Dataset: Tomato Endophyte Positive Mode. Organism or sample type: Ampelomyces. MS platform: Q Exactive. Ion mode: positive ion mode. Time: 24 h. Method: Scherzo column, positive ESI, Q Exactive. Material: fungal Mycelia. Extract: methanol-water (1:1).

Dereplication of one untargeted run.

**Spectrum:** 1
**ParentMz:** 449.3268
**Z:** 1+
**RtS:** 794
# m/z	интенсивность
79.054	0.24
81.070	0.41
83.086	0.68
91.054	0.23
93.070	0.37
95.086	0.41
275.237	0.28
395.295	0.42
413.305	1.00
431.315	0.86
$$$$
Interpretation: The ion is C27H45O5+. (p = 0.95).
Peak assignments: 431.315 C27H43O4+ (loss of H2O) | 413.305 C27H41O3+ (loss of 2 H2O) | 395.295 C27H39O2+ (loss of 3 H2O) | 275.237 C19H31O+ | 95.086 C7H11+ | 93.070 C7H9+ | 91.054 C7H7+ | 83.086 C6H11+ | 81.070 C6H9+ | 79.054 C6H7+

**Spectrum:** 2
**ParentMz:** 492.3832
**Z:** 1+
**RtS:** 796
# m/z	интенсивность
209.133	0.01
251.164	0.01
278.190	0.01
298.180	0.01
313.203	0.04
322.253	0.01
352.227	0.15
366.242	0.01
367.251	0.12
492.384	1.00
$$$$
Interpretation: Best ion formula, uncertain: C33H50NO2+. (p = 0.53).
Peak assignments: 492.384 precursor | 367.251 C24H33NO2+• | 366.242 C24H32NO2+ | 352.227 C23H30NO2+ | 322.253 C23H32N+ | 313.203 C20H27NO2+• | 298.180 C19H24NO2+ | 278.190 C20H24N+ | 209.133 C16H17+

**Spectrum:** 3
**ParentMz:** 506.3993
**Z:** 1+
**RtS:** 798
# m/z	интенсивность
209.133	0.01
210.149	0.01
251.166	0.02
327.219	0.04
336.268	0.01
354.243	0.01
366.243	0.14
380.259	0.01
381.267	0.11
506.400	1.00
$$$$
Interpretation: Best ion formula, uncertain: C34H52NO2+. (p = 0.59).
Peak assignments: 506.400 precursor | 381.267 C25H35NO2+• | 380.259 C25H34NO2+ | 366.243 C24H32NO2+ | 354.243 C23H32NO2+ | 336.268 C24H34N+ | 327.219 C21H29NO2+• | 210.149 C12H20NO2+ | 209.133 C16H17+

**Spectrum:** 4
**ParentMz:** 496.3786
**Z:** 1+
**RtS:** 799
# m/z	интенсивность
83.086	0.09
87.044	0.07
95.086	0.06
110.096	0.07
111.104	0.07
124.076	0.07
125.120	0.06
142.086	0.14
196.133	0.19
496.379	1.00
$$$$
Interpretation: Best ion formula, uncertain: C32H50NO3+. (p = 0.70).
Peak assignments: 496.379 precursor | 196.133 C11H18NO2+ | 142.086 C7H12NO2+ | 124.076 C7H10NO+ | 110.096 C7H12N+ | 95.086 C7H11+ | 87.044 C4H7O2+ | 83.086 C6H11+

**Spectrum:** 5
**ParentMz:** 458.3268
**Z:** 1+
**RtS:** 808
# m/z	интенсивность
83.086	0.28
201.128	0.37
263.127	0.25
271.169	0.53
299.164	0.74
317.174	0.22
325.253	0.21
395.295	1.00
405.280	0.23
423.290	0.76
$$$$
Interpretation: The ion is C28H44NO4+. (p = 0.97).
Peak assignments: 423.290 C28H39O3+ (loss of H2O + NH3) | 405.280 C28H37O2+ (loss of 2 H2O + NH3) | 395.295 C27H39O2+ (loss of CH5NO2) | 325.253 C23H33O+ | 317.174 C19H25O4+ | 299.164 C19H23O3+ | 271.169 C18H23O2+ | 263.127 C15H19O4+ | 201.128 C14H17O+ | 83.086 C6H11+

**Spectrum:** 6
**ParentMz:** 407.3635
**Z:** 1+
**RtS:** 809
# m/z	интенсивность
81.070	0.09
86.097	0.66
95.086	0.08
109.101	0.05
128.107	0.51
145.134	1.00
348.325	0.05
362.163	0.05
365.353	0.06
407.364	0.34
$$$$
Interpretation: Ion C25H47N2O2+, likely [M+H]+ of C25H46N2O2; structure open. (p = 0.92).
Peak assignments: 407.364 precursor | 365.353 C23H45N2O+ (loss of C2H2O) | 348.325 C23H42NO+ (loss of C2H5NO) | 145.134 C7H17N2O+ | 128.107 C7H14NO+ | 109.101 C8H13+ | 95.086 C7H11+ | 86.097 C5H12N+ | 81.070 C6H9+

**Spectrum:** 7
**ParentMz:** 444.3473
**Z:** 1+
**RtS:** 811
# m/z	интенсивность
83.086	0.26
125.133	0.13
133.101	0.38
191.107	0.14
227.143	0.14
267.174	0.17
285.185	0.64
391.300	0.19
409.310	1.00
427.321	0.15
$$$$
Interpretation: The ion is C28H46NO3+. (p = 0.99).
Peak assignments: 427.321 C28H43O3+ (loss of NH3) | 409.310 C28H41O2+ (loss of H2O + NH3) | 391.300 C28H39O+ (loss of 2 H2O + NH3) | 285.185 C19H25O2+ | 227.143 C16H19O+ | 191.107 C12H15O2+ | 133.101 C10H13+ | 125.133 C9H17+ | 83.086 C6H11+

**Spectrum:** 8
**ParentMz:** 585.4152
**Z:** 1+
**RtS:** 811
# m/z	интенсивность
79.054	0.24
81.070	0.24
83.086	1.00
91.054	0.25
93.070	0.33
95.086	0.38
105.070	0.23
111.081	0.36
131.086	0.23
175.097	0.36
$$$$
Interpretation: Best ion formula, uncertain: C36H57O6+. (p = 0.78).
Peak assignments: 175.097 C8H15O4+ | 131.086 C10H11+ | 111.081 C7H11O+ | 105.070 C8H9+ | 95.086 C7H11+ | 93.070 C7H9+ | 91.054 C7H7+ | 83.086 C6H11+ | 81.070 C6H9+ | 79.054 C6H7+
